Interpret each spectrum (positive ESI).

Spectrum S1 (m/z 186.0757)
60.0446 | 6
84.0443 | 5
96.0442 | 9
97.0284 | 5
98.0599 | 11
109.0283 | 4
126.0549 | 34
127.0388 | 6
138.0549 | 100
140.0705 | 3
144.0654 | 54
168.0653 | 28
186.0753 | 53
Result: Ion formula C8H12NO4+; adduct and structure open. Class: Organooxygen compounds. It comes off at 1.8 min.
Peaks:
60.0446 C2H6NO+
84.0443 C4H6NO+
96.0442 C5H6NO+
97.0284 C5H5O2+
98.0599 C5H8NO+
126.0549 C6H8NO2+
127.0388 C6H7O3+
138.0549 C7H8NO2+
144.0654 C6H10NO3+
168.0653 C8H10NO3+
186.0753 precursor

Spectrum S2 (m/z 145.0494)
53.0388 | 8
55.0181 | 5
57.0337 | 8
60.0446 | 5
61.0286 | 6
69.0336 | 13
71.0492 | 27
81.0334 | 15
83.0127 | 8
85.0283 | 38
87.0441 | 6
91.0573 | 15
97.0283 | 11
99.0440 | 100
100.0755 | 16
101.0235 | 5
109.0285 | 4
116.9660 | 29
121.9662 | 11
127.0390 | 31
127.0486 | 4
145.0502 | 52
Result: Ion formula C6H9O4+; adduct and structure open. It comes off at 1.9 min.
Peaks:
53.0388 C4H5+
55.0181 C3H3O+
57.0337 C3H5O+
61.0286 C2H5O2+
69.0336 C4H5O+
71.0492 C4H7O+
81.0334 C5H5O+
83.0127 C4H3O2+
85.0283 C4H5O2+
87.0441 C4H7O2+
97.0283 C5H5O2+
99.0440 C5H7O2+
101.0235 C4H5O3+
109.0285 C6H5O2+
127.0390 C6H7O3+
145.0502 precursor

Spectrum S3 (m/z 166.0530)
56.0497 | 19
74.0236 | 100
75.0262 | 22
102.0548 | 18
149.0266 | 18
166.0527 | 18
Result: Methionine sulfoxide, C5H11NO3S, [M+H]+, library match (level 2). SMILES O=S(C)CCC(N)C(=O)O. It comes off at 1.9 min.
Peaks:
56.0497 C3H6N+
74.0236 C2H4NO2+
102.0548 C4H8NO2+ (piece *CCC(N)C(=O)O)
149.0266 C5H9O3S+
166.0527 precursor

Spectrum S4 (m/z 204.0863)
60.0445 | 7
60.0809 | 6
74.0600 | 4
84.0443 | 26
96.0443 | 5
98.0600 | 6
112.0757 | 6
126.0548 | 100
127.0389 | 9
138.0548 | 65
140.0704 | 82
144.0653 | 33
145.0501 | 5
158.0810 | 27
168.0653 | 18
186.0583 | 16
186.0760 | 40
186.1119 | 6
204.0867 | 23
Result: Ion formula C8H14NO5+; adduct and structure open. It comes off at 1.9 min.
Peaks:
60.0445 C2H6NO+
60.0809 C3H10N+
84.0443 C4H6NO+
96.0443 C5H6NO+
98.0600 C5H8NO+
112.0757 C6H10NO+
126.0548 C6H8NO2+
127.0389 C6H7O3+
138.0548 C7H8NO2+
140.0704 C7H10NO2+
144.0653 C6H10NO3+
145.0501 C6H9O4+
158.0810 C7H12NO3+
168.0653 C8H10NO3+
186.0760 C8H12NO4+
204.0867 precursor

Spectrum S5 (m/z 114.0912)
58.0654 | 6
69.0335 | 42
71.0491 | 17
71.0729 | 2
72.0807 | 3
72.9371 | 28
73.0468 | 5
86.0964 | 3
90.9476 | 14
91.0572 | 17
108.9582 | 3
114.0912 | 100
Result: Ion formula C6H12NO+; adduct and structure open. It comes off at 1.9 min.
Peaks:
58.0654 C3H8N+
69.0335 C4H5O+
71.0491 C4H7O+
72.0807 C4H10N+
86.0964 C5H12N+
114.0912 precursor

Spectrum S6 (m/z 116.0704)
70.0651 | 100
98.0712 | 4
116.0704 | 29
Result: Ion formula C5H10NO2+; adduct and structure open. Class: Carboxylic acids and derivatives. May be an in-source fragment. It comes off at 1.9 min.
Peaks:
70.0651 C4H8N+
116.0704 precursor

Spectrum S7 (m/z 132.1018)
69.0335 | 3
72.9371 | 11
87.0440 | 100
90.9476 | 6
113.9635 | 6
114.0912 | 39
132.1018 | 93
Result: Ion C6H14NO2+, likely [M+H]+ of C6H13NO2; structure open. It comes off at 2.0 min.
Peaks:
87.0440 C4H7O2+
114.0912 C6H12NO+
132.1018 precursor
Candidates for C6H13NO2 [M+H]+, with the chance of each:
4-(dimethylamino)butanoic acid, CN(C)CCCC(=O)O, p=0.50
none of these, p=0.50

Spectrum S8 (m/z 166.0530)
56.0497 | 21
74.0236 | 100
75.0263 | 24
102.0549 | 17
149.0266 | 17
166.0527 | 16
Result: C5H11NO3S, seen as [M+H]+. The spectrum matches Methionine sulfoxide, NC(CCS(C)=O)C(=O)O (MSI level 2). It comes off at 2.0 min.
Peaks:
56.0497 C3H6N+
74.0236 C2H4NO2+
102.0549 C4H8NO2+ (piece *CCC(N)C(=O)O)
149.0266 C5H9O3S+
166.0527 precursor

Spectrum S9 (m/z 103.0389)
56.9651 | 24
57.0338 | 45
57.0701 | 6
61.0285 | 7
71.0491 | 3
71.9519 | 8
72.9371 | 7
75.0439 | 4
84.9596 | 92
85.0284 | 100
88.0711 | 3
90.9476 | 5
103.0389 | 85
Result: Ion C4H7O3+, likely [M+H]+ of C4H6O3; structure open. It comes off at 2.0 min.
Peaks:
57.0338 C3H5O+
61.0285 C2H5O2+
85.0284 C4H5O2+
103.0389 precursor
Candidates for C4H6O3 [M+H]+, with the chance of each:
Acetoacetic acid, CC(=O)CC(=O)O, p=0.09
O=C1CC(O)CO1, p=0.06
3,4-dihydroxybut-3-en-2-one, CC(=O)C(O)=CO, p=0.05
none of these, p=0.80

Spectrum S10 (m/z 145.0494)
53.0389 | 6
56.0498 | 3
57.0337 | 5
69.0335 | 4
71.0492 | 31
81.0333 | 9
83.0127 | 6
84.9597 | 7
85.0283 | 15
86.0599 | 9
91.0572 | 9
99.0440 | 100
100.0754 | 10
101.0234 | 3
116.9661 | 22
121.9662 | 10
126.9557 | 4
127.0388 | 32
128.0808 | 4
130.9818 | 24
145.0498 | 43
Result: Ion formula C6H9O4+; adduct and structure open. It comes off at 2.0 min.
Peaks:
53.0389 C4H5+
57.0337 C3H5O+
69.0335 C4H5O+
71.0492 C4H7O+
81.0333 C5H5O+
83.0127 C4H3O2+
85.0283 C4H5O2+
99.0440 C5H7O2+
127.0388 C6H7O3+
145.0498 precursor

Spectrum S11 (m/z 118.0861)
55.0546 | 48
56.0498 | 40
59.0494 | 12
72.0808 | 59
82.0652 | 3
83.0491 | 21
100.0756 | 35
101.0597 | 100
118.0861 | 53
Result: Level 3: C5H11NO2 | [M+H]+ | 5-aminopentanoate or isomer | NCCCCC(=O)O The spectrum does not separate it from 3-Amino-2,2-dimethylpropanoic acid (CC(C)(CN)C(=O)O). Compound class: Carboxylic acids and derivatives. It comes off at 2.0 min.
Peaks:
55.0546 C4H7+
56.0498 C3H6N+
59.0494 C3H7O+
72.0808 C4H10N+
82.0652 C5H8N+
83.0491 C5H7O+
100.0756 C5H10NO+
101.0597 C5H9O2+
118.0861 precursor

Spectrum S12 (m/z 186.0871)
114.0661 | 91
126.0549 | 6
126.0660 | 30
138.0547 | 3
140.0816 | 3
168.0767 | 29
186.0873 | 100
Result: Ion C7H12N3O3+, likely [M+H]+ of C7H11N3O3; structure open. It comes off at 2.1 min.
Peaks:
114.0661 C4H8N3O+
126.0549 C6H8NO2+
126.0660 C5H8N3O+
168.0767 C7H10N3O2+
186.0873 precursor
Candidates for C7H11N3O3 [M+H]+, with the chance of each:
CN1CC(=O)NC1=NCCC(=O)O, p=0.09
3-(2-amino-6-oxo-4,5-dihydropyrimidin-3-yl)propanoic acid, NC1=NC(=O)CCN1CCC(=O)O, p=0.05
none of these, p=0.86

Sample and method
Source: Homo sapiens
Extract: lyophilized
Material: stool
Treatment: omnivore diet
Method: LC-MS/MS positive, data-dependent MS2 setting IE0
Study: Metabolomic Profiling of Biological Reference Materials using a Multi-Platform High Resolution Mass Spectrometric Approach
Keywords: Metabolomics, Biofluid
